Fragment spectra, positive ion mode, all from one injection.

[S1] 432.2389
strong (>30%): 107.085 [C8H11+] 119.086 [C9H11+] 135.081 [C9H11O+]
medium (5-30%): 91.056 105.068 108.087 111.049 116.059 120.090 136.084 153.097 154.092 157.105 162.923 173.091 184.074 [C9H12O4+•] 281.137 [C15H21O5+] 337.300
What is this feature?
The ion is C24H34NO6+. Eluted at 6.2 min.

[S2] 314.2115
strong (>30%): 146.061 159.068 [C10H9NO+•] 160.068 175.063 [C10H9NO2+•] 188.071 [C11H10NO2+] 314.211
medium (5-30%): 92.050 [C6H6N+] 131.078 147.070 172.077 [C11H10NO+] 174.055 [C10H8NO2+] 176.067 186.055 [C11H8NO2+] 187.096 189.078 [C11H11NO2+•] 198.093 199.065 255.139 [C17H19O2+ (loss of C3H9N)]
What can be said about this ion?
Likely formula C20H27NO2 ([M+H]+, ion C20H28NO2+). Eluted at 7.2 min.
Ranked candidates for C20H27NO2 [M+H]+: 1-hydroxy-2-[(Z)-undec-4-enyl]quinolin-4-one, CCCCCCC=CCCCc1cc(=O)c2ccccc2n1O (0.28) | 1-methoxy-3-methyl-2-[(E)-non-2-enyl]quinolin-4-one, CCCCCCC=CCc1c(C)c(=O)c2ccccc2n1OC (0.08) | CCCCCCCC=CCc1[nH]c2ccccc2c(=O)c1OC (in silico) (0.03) | not listed (0.61)

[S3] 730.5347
strong (>30%): 589.515 [C38H69O4+]
medium (5-30%): 93.068 109.106 247.238 251.138 269.111 353.153 354.167 359.190 447.417 [C30H55O2+] 532.521 533.511 [C39H65+] 534.503 573.127 590.524 [C34H73NO4P+] 684.475 [C38H69O8P+•] 685.442 727.552
Best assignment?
Level 3: PE 35:2 | C40H76NO8P | [M+H]+. Only the total of carbons and double bonds is known. Eluted at 11.5 min.

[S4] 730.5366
strong (>30%): 589.517 [C38H69O4+] 590.524 [C34H73NO4P+]
medium (5-30%): 99.080 [C6H11O+] 121.100 [C9H13+] 219.216 253.086 [C16H13O3+] 284.055 287.183 [C15H27O5+] 288.202 333.162 343.221 [C15H36O6P+] 363.282 401.379 [C28H49O+] 428.241 [C18H39NO8P+] 444.329 451.164 587.242 728.547
What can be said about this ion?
[M+H]+ of PE 35:2, C40H76NO8P (rule-based lipid annotation). Eluted at 12.3 min.

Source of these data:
Organism: Pseudomonas aeruginosa
Mass spectrometer: maXis
Study design: Pseudomonas aeruginosa strains were grown as cultures with or without bicarbonate, and the agar medium was sampled at positions through its depth and width (3D sectioning) for metabolomics. The design compares several strains (PAO1, PA14, and two cystic fibrosis isolates) with and without bicarbonate, along with medium controls.
Treatment: no bicarbonate (control)
Strain: PAO1
Project: Bicarbonate and Pseudomonas 3D
Accession: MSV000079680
